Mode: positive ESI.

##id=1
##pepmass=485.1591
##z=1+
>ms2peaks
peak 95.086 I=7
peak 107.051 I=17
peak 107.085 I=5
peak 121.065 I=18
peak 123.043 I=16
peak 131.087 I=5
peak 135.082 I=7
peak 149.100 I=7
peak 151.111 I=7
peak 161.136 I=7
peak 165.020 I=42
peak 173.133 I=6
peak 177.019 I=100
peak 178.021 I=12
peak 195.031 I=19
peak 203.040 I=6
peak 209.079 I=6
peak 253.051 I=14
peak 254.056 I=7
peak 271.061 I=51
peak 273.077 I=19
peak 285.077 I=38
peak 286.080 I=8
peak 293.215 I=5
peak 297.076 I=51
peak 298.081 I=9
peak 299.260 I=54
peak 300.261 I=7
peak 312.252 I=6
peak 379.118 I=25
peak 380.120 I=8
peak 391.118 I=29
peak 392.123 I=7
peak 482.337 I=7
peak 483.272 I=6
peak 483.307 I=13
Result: C29H25O7+; most likely C29H24O7 as [M+H]+. No structure assigned. Confidence 0.92. Retention 367 s.
Annotated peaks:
  379.118 = C22H19O6+
  297.076 = C17H13O5+
  285.077 = C16H13O5+
  273.077 = C15H13O5+
  271.061 = C15H11O5+
  253.051 = C15H9O4+
  195.031 = C9H7O5+
  177.019 = C9H5O4+
  173.133 = C13H17+
  165.020 = C8H5O4+
  135.082 = C9H11O+
  131.087 = C10H11+
  121.065 = C8H9O+
  107.085 = C8H11+
  95.086 = C7H11+

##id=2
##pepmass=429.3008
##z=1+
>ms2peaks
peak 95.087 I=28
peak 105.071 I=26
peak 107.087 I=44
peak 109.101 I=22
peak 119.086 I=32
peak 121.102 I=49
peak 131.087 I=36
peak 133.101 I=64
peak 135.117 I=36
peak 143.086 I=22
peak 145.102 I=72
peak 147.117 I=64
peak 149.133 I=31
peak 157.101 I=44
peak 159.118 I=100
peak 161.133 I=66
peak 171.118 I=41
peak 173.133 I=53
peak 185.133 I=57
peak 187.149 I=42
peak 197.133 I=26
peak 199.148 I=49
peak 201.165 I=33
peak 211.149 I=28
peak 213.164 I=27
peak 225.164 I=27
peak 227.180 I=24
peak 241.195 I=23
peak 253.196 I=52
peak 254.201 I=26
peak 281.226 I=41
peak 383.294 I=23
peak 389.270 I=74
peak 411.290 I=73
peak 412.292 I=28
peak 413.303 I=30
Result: Composition C27H41O4+; not identified further. Confidence 0.99. Retention 315 s.
Annotated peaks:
  411.290 = C27H39O3+ (H2O lost)
  389.270 = C24H37O4+ (C3H4 lost)
  253.196 = C19H25+
  241.195 = C18H25+
  227.180 = C17H23+
  225.164 = C17H21+
  213.164 = C16H21+
  211.149 = C16H19+
  201.165 = C15H21+
  199.148 = C15H19+
  197.133 = C15H17+
  187.149 = C14H19+
  185.133 = C14H17+
  173.133 = C13H17+
  171.118 = C13H15+
  161.133 = C12H17+
  159.118 = C12H15+
  149.133 = C11H17+
  147.117 = C11H15+
  145.102 = C11H13+
  143.086 = C11H11+
  135.117 = C10H15+
  133.101 = C10H13+
  121.102 = C9H13+
  119.086 = C9H11+
  109.101 = C8H13+
  107.087 = C8H11+
  105.071 = C8H9+
  95.087 = C7H11+

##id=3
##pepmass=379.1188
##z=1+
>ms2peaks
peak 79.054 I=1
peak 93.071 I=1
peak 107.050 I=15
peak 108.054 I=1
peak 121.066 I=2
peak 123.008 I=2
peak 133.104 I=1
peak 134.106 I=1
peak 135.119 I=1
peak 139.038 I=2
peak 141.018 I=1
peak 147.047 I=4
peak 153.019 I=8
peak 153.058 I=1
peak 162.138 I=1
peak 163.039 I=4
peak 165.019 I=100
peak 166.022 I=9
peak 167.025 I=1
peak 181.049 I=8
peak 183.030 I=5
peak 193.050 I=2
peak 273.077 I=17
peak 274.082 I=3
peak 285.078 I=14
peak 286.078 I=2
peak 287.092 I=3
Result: C22H19O6+; most likely C22H18O6 as [M+H]+. No structure assigned. Likely class: Diarylheptanoids. Confidence 0.97. Retention 330 s.
Annotated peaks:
  285.078 = C16H13O5+ (C6H6O lost)
  273.077 = C15H13O5+
  183.030 = C8H7O5+
  165.019 = C8H5O4+
  163.039 = C9H7O3+
  153.019 = C7H5O4+
  107.050 = C7H7O+
Structure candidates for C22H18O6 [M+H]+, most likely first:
  Phelligrin A, O=C1CC(c2ccc(O)cc2)Oc2cc(O)c(Cc3ccccc3O)c(O)c21 (0.11)
  not listed (0.89)

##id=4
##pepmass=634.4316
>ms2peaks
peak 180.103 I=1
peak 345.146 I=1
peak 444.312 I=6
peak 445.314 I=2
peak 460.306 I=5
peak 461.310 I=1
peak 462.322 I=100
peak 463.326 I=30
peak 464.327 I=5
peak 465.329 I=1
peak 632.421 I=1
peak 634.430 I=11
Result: No confident match or formula. Retention 337 s.

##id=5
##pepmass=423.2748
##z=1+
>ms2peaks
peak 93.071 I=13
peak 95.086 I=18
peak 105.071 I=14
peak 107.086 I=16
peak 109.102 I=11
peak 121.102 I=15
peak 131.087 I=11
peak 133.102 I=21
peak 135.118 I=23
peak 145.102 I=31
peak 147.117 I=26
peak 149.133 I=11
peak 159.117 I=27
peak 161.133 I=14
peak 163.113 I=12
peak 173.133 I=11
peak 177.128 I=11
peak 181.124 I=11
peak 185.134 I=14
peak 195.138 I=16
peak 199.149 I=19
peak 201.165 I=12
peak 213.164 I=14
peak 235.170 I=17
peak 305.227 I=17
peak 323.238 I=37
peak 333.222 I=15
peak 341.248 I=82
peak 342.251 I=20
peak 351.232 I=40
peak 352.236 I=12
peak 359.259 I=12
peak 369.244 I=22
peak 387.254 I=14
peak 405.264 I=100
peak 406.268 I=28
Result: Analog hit: 12-Ketolithocholic acid | CC(CCC(=O)O)C1CCC2C3CCC4CC(O)CCC4(C)C3CC(=O)C12C | [M+H]+ | delta +31.9898 | +O2. Ion C24H39O6+, neutral C24H38O6. The link is tentative. Retention 313 s.
Annotated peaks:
  405.264 = C24H37O5+ (H2O lost)
  387.254 = C24H35O4+ (2 H2O lost)
  369.244 = C24H33O3+ (3 H2O lost)
  359.259 = C23H35O3+ (CH2O2 + H2O lost)
  351.232 = C24H31O2+ (H8O4 lost)
  341.248 = C23H33O2+ (CH6O4 lost)
  213.164 = C16H21+
  201.165 = C15H21+
  199.149 = C15H19+
  195.138 = C12H19O2+
  185.134 = C14H17+
  181.124 = C11H17O2+
  173.133 = C13H17+
  161.133 = C12H17+
  159.117 = C12H15+
  149.133 = C11H17+
  147.117 = C11H15+
  145.102 = C11H13+
  135.118 = C10H15+
  133.102 = C10H13+
  131.087 = C10H11+
  121.102 = C9H13+
  109.102 = C8H13+
  107.086 = C8H11+
  105.071 = C8H9+
  95.086 = C7H11+
  93.071 = C7H9+

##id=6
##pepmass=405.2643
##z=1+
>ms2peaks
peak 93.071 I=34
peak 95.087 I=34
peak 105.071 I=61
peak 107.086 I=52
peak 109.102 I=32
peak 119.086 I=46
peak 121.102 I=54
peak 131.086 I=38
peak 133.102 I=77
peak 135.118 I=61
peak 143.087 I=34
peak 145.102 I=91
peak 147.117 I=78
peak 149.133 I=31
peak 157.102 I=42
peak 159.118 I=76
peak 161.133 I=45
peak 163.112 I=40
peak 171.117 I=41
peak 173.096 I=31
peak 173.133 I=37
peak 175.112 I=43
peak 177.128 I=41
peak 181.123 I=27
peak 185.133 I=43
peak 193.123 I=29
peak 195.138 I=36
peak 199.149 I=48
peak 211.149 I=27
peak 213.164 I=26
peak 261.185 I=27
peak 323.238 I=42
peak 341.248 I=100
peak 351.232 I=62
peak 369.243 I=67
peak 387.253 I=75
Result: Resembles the [M+H-2H2O]+ spectrum of 1beta,3alpha,7alpha-Trihydroxy-5beta-cholan-24-oic Acid (CC(CCC(=O)O)C1CCC2C3C(O)CC4CC(O)CC(O)C4(C)C3CCC12C, m/z 373.2737); the precursor differs by +O2. That gives C24H37O5+. The formula is firmer than the structure. May be an in-source fragment of scan 5. Retention 313 s.
Annotated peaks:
  387.253 = C24H35O4+ (H2O lost)
  369.243 = C24H33O3+ (2 H2O lost)
  351.232 = C24H31O2+ (3 H2O lost)
  213.164 = C16H21+
  211.149 = C16H19+
  199.149 = C15H19+
  195.138 = C12H19O2+
  193.123 = C12H17O2+
  185.133 = C14H17+
  181.123 = C11H17O2+
  177.128 = C12H17O+
  175.112 = C12H15O+
  173.133 = C13H17+
  171.117 = C13H15+
  163.112 = C11H15O+
  161.133 = C12H17+
  159.118 = C12H15+
  157.102 = C12H13+
  149.133 = C11H17+
  147.117 = C11H15+
  145.102 = C11H13+
  143.087 = C11H11+
  135.118 = C10H15+
  133.102 = C10H13+
  131.086 = C10H11+
  121.102 = C9H13+
  119.086 = C9H11+
  109.102 = C8H13+
  107.086 = C8H11+
  105.071 = C8H9+
  95.087 = C7H11+

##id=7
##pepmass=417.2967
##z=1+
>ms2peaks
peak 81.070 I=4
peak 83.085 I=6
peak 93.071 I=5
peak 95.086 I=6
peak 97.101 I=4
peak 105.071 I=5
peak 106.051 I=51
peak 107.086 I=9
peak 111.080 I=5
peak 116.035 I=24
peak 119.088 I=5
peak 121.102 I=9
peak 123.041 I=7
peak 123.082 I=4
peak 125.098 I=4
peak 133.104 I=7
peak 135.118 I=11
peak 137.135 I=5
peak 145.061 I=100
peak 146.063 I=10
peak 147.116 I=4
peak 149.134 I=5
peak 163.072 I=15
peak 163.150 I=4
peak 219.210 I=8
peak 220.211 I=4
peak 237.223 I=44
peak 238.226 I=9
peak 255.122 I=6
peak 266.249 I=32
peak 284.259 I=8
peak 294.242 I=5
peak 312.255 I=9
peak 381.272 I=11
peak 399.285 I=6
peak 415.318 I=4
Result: C21H41N2O6+; most likely C21H40N2O6 as [M+H]+. No structure assigned. Likely class: Carboxylic acids and derivatives. Confidence 0.93. Retention 381 s.
Annotated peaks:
  312.255 = C18H34NO3+
  284.259 = C17H34NO2+
  266.249 = C17H32NO+
  237.223 = C16H29O+
  163.072 = C5H11N2O4+
  145.061 = C5H9N2O3+
  135.118 = C10H15+
  123.041 = C2H7N2O4+
  121.102 = C9H13+
  116.035 = C4H6NO3+
  111.080 = C7H11O+
  107.086 = C8H11+
  106.051 = C3H8NO3+
  105.071 = C8H9+
  95.086 = C7H11+
Structure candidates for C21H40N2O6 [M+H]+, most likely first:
  CCCCCCCCCCCCCC(O)CC(=O)NCC(=O)NC(CO)C(=O)O (in silico) (0.13)
  CC(C)CCCCCCCCCCC(O)CC(=O)NCC(=O)NC(CO)C(=O)O (in silico) (0.07)
  not listed (0.80)

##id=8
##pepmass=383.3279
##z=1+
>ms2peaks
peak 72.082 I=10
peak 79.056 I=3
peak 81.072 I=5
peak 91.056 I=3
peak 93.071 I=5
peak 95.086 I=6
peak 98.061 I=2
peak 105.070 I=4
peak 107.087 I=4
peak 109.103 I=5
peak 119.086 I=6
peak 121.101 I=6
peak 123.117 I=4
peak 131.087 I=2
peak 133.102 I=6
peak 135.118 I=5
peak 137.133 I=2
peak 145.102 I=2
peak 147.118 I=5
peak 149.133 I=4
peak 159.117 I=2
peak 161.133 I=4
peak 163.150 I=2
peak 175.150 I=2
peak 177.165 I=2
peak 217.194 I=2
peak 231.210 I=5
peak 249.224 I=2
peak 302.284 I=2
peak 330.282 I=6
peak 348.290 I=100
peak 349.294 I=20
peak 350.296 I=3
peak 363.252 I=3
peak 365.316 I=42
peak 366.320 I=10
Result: C22H43N2O3+; most likely C22H42N2O3 as [M+H]+. No structure assigned. Confidence 0.85. Retention 301 s.
Annotated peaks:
  365.316 = C22H41N2O2+ (H2O lost)
  348.290 = C22H38NO2+ (H2O + NH3 lost)
  330.282 = C22H36NO+ (2 H2O + NH3 lost)
  149.133 = C11H17+
  147.118 = C11H15+
  135.118 = C10H15+
  133.102 = C10H13+
  121.101 = C9H13+
  119.086 = C9H11+
  109.103 = C8H13+
  95.086 = C7H11+
  93.071 = C7H9+
  72.082 = C4H10N+

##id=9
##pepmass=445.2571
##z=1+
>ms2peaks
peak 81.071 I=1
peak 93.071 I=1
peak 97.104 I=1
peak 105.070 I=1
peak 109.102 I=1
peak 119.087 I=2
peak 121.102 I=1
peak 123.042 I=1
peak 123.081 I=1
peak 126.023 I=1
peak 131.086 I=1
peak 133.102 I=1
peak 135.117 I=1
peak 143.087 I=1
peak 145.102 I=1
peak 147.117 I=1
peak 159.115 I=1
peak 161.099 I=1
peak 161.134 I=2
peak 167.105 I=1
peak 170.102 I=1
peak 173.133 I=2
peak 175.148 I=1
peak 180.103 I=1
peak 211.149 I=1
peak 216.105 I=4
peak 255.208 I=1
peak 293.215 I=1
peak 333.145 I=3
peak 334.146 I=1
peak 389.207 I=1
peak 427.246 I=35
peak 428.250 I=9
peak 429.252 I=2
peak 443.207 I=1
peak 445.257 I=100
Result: C24H38NaO6+; most likely C24H38O6 as [M+Na]+. No structure assigned. Likely class: Steroids and steroid derivatives. Confidence 0.90. Retention 314 s.
Annotated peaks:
  445.257 = precursor
  427.246 = C24H36NaO5+ (H2O lost)
  173.133 = C13H17+
  161.134 = C12H17+
  121.102 = C9H13+
  119.087 = C9H11+

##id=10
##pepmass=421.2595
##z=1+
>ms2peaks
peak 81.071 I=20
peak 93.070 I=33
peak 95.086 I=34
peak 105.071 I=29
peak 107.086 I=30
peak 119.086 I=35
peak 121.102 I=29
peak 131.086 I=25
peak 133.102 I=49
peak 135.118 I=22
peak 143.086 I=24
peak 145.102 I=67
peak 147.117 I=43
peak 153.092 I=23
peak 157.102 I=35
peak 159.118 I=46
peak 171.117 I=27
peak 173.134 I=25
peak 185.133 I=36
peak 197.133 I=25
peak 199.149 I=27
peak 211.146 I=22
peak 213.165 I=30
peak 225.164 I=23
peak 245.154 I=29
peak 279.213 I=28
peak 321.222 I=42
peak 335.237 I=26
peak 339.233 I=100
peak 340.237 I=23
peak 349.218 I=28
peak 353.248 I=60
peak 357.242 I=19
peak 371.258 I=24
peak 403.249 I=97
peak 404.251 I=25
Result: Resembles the [M+H-H2O]+ spectrum of 3-alpha-7-beta-12-keto (CC(CCC(=O)O)C1CCC2C3C(O)CC4CC(O)CCC4(C)C3CC(=O)C12C, m/z 389.2686); the precursor differs by +O2. That gives C24H37O6+. The formula is firmer than the structure. Retention 302 s.
Annotated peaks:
  403.249 = C24H35O5+ (H2O lost)
  349.218 = C24H29O2+ (H8O4 lost)
  339.233 = C23H31O2+ (CH6O4 lost)
  245.154 = C16H21O2+
  225.164 = C17H21+
  213.165 = C16H21+
  199.149 = C15H19+
  197.133 = C15H17+
  185.133 = C14H17+
  173.134 = C13H17+
  171.117 = C13H15+
  159.118 = C12H15+
  157.102 = C12H13+
  153.092 = C9H13O2+
  147.117 = C11H15+
  145.102 = C11H13+
  143.086 = C11H11+
  135.118 = C10H15+
  133.102 = C10H13+
  131.086 = C10H11+
  121.102 = C9H13+
  119.086 = C9H11+
  107.086 = C8H11+
  105.071 = C8H9+

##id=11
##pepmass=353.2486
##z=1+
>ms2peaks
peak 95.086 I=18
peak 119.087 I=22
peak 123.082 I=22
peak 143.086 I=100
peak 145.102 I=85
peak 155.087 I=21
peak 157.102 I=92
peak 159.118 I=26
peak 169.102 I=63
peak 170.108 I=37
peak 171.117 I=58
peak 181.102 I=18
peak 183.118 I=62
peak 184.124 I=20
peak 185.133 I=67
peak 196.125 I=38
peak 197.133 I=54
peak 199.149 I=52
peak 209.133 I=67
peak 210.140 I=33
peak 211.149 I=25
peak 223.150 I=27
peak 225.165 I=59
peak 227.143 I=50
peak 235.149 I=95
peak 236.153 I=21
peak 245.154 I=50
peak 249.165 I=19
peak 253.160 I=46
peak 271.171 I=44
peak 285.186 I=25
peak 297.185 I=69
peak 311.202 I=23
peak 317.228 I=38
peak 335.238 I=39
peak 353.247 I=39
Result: Composition C24H33O2+; not identified further. Likely class: Steroids and steroid derivatives. Confidence 1.00. May be an in-source fragment of scan 10. Retention 301 s.
Annotated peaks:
  353.247 = precursor
  335.238 = C24H31O+ (H2O lost)
  317.228 = C24H29+ (2 H2O lost)
  311.202 = C21H27O2+ (C3H6 lost)
  285.186 = C19H25O2+ (C5H8 lost)
  271.171 = C18H23O2+ (C6H10 lost)
  253.160 = C18H21O+
  249.165 = C19H21+
  245.154 = C16H21O2+
  235.149 = C18H19+
  225.165 = C17H21+
  223.150 = C17H19+
  211.149 = C16H19+
  209.133 = C16H17+
  199.149 = C15H19+
  197.133 = C15H17+
  196.125 = C15H16+•
  185.133 = C14H17+
  183.118 = C14H15+
  181.102 = C14H13+
  171.117 = C13H15+
  169.102 = C13H13+
  159.118 = C12H15+
  157.102 = C12H13+
  155.087 = C12H11+
  145.102 = C11H13+
  143.086 = C11H11+
  123.082 = C8H11O+
  119.087 = C9H11+
  95.086 = C7H11+

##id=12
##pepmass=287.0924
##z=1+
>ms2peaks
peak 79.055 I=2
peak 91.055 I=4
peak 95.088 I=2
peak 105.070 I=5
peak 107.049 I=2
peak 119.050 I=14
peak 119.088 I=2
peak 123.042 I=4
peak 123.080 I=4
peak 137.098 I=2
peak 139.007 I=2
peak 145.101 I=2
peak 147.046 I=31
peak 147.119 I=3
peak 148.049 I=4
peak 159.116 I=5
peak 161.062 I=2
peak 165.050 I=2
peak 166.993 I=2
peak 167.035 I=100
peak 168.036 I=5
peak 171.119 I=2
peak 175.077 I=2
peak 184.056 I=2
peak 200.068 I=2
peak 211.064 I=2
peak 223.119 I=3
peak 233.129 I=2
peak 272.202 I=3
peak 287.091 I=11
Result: [M+H]+ of Sakuranetin (C16H14O5); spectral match. COc1cc(O)c2c(c1)OC(c1ccc(O)cc1)CC2=O. Class: Phenylpropanoids and polyketides > Flavonoids. Retention 318 s.
Annotated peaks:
  287.091 = precursor
  167.035 = C8H7O4+
  147.046 = C9H7O2+
  119.050 = C8H7O+
  107.049 = C7H7O+
  91.055 = C7H7+ benzyl/tropylium

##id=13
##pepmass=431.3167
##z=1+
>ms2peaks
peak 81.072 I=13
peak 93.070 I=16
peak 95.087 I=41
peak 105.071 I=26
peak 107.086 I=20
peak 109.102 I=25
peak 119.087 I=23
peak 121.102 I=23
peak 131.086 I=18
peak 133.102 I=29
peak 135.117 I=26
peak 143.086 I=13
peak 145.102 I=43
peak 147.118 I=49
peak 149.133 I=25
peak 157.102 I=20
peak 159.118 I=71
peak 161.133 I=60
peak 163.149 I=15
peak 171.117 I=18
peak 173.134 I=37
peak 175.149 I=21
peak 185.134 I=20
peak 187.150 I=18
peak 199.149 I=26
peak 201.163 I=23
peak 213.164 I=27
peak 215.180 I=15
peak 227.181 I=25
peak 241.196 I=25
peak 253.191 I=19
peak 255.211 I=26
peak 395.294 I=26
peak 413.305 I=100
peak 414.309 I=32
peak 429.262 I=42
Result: Composition C27H43O4+; not identified further. Likely class: Steroids and steroid derivatives. Confidence 1.00. Retention 303 s.
Annotated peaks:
  413.305 = C27H41O3+ (H2O lost)
  255.211 = C19H27+
  241.196 = C18H25+
  227.181 = C17H23+
  215.180 = C16H23+
  213.164 = C16H21+
  199.149 = C15H19+
  187.150 = C14H19+
  185.134 = C14H17+
  175.149 = C13H19+
  173.134 = C13H17+
  171.117 = C13H15+
  163.149 = C12H19+
  161.133 = C12H17+
  159.118 = C12H15+
  157.102 = C12H13+
  149.133 = C11H17+
  147.118 = C11H15+
  145.102 = C11H13+
  143.086 = C11H11+
  135.117 = C10H15+
  133.102 = C10H13+
  131.086 = C10H11+
  121.102 = C9H13+
  119.087 = C9H11+
  109.102 = C8H13+
  107.086 = C8H11+
  105.071 = C8H9+
  95.087 = C7H11+
  93.070 = C7H9+

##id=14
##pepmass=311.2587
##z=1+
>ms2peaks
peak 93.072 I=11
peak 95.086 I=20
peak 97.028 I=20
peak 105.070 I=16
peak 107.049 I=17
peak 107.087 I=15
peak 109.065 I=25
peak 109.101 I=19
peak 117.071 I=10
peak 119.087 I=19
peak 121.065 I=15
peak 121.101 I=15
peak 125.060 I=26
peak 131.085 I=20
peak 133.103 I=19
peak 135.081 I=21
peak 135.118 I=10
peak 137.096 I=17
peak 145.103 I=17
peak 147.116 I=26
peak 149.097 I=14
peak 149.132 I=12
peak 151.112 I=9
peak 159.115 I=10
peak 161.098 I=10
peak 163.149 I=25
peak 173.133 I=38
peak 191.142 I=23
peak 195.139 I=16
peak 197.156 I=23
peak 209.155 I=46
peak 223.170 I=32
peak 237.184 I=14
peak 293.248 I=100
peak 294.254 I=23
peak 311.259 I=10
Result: Composition C19H35O3+; not identified further. Confidence 0.98. Retention 352 s.
Annotated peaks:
  311.259 = precursor
  293.248 = C19H33O2+ (H2O lost)
  223.170 = C14H23O2+ (C5H12O lost)
  209.155 = C13H21O2+
  195.139 = C12H19O2+
  163.149 = C12H19+
  161.098 = C11H13O+
  151.112 = C10H15O+
  149.097 = C10H13O+
  145.103 = C11H13+
  135.118 = C10H15+
  135.081 = C9H11O+
  125.060 = C7H9O2+
  121.065 = C8H9O+
  119.087 = C9H11+
  117.071 = C9H9+
  109.101 = C8H13+
  109.065 = C7H9O+
  107.087 = C8H11+
  107.049 = C7H7O+
  105.070 = C8H9+
  97.028 = C5H5O2+
  95.086 = C7H11+

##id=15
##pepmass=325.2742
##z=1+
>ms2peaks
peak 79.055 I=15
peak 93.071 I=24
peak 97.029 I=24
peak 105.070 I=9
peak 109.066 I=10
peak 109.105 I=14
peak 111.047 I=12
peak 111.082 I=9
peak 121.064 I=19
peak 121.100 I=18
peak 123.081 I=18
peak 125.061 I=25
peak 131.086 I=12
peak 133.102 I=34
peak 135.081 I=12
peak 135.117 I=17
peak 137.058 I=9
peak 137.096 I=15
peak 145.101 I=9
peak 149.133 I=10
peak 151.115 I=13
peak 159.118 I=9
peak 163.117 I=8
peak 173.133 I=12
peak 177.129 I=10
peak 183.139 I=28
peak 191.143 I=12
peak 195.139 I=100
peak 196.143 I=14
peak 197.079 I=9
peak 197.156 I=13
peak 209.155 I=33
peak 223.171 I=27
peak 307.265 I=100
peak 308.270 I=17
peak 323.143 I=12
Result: Best ion formula, uncertain: C20H37O3+. Confidence 0.52. Retention 369 s.
Annotated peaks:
  307.265 = C20H35O2+ (H2O lost)
  223.171 = C14H23O2+
  209.155 = C13H21O2+
  195.139 = C12H19O2+
  183.139 = C11H19O2+
  177.129 = C12H17O+
  173.133 = C13H17+
  159.118 = C12H15+
  149.133 = C11H17+
  137.096 = C9H13O+
  135.117 = C10H15+
  135.081 = C9H11O+
  133.102 = C10H13+
  131.086 = C10H11+
  125.061 = C7H9O2+
  123.081 = C8H11O+
  111.082 = C7H11O+
  109.066 = C7H9O+
  105.070 = C8H9+
  97.029 = C5H5O2+
  93.071 = C7H9+
  79.055 = C6H7+

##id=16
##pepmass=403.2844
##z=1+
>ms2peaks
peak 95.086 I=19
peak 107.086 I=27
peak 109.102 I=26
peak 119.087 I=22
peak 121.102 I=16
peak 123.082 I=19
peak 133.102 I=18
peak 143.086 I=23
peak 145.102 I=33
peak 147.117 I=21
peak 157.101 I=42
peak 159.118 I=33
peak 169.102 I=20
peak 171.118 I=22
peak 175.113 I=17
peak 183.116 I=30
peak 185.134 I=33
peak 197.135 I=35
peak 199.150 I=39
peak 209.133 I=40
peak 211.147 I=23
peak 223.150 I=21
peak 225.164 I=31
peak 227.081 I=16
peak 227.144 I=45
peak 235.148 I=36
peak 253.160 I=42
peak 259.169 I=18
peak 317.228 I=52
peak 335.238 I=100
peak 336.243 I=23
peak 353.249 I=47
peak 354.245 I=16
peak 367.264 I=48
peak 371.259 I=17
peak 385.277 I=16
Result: Composition C25H39O4+; not identified further. Likely class: Steroids and steroid derivatives. Confidence 0.99. Retention 341 s.
Annotated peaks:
  385.277 = C25H37O3+ (H2O lost)
  371.259 = C24H35O3+ (CH4O lost)
  367.264 = C25H35O2+ (2 H2O lost)
  353.249 = C24H33O2+ (CH6O2 lost)
  335.238 = C24H31O+ (CH8O3 lost)
  317.228 = C24H29+ (CH10O4 lost)
  227.144 = C16H19O+
  225.164 = C17H21+
  209.133 = C16H17+
  199.150 = C15H19+
  185.134 = C14H17+
  175.113 = C12H15O+
  171.118 = C13H15+
  169.102 = C13H13+
  159.118 = C12H15+
  157.101 = C12H13+
  147.117 = C11H15+
  145.102 = C11H13+
  143.086 = C11H11+
  133.102 = C10H13+
  121.102 = C9H13+
  119.087 = C9H11+
  109.102 = C8H13+
  107.086 = C8H11+
  95.086 = C7H11+

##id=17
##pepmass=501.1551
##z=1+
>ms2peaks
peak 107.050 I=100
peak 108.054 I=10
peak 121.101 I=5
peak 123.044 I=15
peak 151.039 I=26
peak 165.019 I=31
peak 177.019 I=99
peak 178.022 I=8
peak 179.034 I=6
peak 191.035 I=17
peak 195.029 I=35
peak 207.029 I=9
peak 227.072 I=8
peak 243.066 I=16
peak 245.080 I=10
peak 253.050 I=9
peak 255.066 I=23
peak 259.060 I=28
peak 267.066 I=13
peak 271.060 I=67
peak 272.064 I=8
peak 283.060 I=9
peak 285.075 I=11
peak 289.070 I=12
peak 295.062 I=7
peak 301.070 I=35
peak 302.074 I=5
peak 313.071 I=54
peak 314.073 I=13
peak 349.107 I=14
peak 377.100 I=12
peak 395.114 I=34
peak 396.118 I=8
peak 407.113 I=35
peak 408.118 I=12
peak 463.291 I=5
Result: C29H25O8+; most likely C29H24O8 as [M+H]+. No structure assigned. Likely class: Diarylheptanoids. Confidence 0.95. Retention 334 s.
Annotated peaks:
  407.113 = C23H19O7+ (C6H6O lost)
  395.114 = C22H19O7+
  313.071 = C17H13O6+
  295.062 = C17H11O5+
  283.060 = C16H11O5+
  271.060 = C15H11O5+
  267.066 = C16H11O4+
  259.060 = C14H11O5+
  255.066 = C15H11O4+
  253.050 = C15H9O4+
  243.066 = C14H11O4+
  227.072 = C14H11O3+
  207.029 = C10H7O5+
  191.035 = C10H7O4+
  179.034 = C9H7O4+
  177.019 = C9H5O4+
  165.019 = C8H5O4+
  151.039 = C8H7O3+
  123.044 = C7H7O2+
  121.101 = C9H13+
  107.050 = C7H7O+
Structure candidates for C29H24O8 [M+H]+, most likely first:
  gericudranin D, O=C1c2c(O)c(Cc3ccc(O)cc3)c(O)c(Cc3ccc(O)cc3)c2OC(c2ccc(O)cc2)C1O (0.13)
  not listed (0.87)

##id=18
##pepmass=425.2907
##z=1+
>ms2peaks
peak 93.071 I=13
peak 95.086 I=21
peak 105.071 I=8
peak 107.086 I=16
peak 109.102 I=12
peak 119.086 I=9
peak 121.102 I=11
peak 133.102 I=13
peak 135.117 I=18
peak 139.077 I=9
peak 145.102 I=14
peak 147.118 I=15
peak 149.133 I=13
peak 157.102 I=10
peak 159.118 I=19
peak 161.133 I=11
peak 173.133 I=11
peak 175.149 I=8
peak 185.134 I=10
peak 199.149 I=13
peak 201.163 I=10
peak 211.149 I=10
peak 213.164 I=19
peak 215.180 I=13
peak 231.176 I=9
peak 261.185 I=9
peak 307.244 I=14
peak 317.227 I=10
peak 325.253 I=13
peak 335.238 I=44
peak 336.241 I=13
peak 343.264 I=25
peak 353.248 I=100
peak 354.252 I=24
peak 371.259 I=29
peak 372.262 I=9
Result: C24H41O6+; most likely C24H40O6 as [M+H]+. No structure assigned. Likely class: Steroids and steroid derivatives. Confidence 0.95. Retention 326 s.
Annotated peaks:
  371.259 = C24H35O3+ (3 H2O lost)
  353.248 = C24H33O2+ (H8O4 lost)
  343.264 = C23H35O2+ (CH6O4 lost)
  335.238 = C24H31O+ (H10O5 lost)
  325.253 = C23H33O+
  307.244 = C23H31+
  231.176 = C16H23O+
  215.180 = C16H23+
  213.164 = C16H21+
  211.149 = C16H19+
  199.149 = C15H19+
  185.134 = C14H17+
  175.149 = C13H19+
  173.133 = C13H17+
  161.133 = C12H17+
  159.118 = C12H15+
  157.102 = C12H13+
  149.133 = C11H17+
  147.118 = C11H15+
  145.102 = C11H13+
  139.077 = C8H11O2+
  135.117 = C10H15+
  133.102 = C10H13+
  121.102 = C9H13+
  119.086 = C9H11+
  109.102 = C8H13+
  107.086 = C8H11+
  105.071 = C8H9+
  95.086 = C7H11+
  93.071 = C7H9+
Structure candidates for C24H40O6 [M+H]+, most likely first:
  CC(CCC(=O)O)C1CCC2C3C(O)C(O)C4CC(O)CCC4(C)C3CC(O)C12C (0.25)
  CC(CCC(=O)O)C1CCC2C3C(O)C(O)C4CC(O)C(O)CC4(C)C3CCC12C (0.07)
  CC(CCC(=O)O)C1(O)CCC2C3C(O)CC4(O)CC(O)CCC4(C)C3CCC21C (0.05)
  CC(CC(O)C(=O)O)C1CCC2C3C(O)C(O)C4CC(O)CCC4(C)C3CCC12C (in silico) (0.04)
  not listed (0.59)

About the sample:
Sample origin: Mus musculus
Instrument: maXis
Preparation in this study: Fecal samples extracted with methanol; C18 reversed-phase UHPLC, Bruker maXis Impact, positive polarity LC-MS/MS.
Material: feces
Method: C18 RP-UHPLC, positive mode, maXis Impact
Extract: methanol
Data set: SEED Mouse Fecal
Keywords: mouse, fecal, SEED
MassIVE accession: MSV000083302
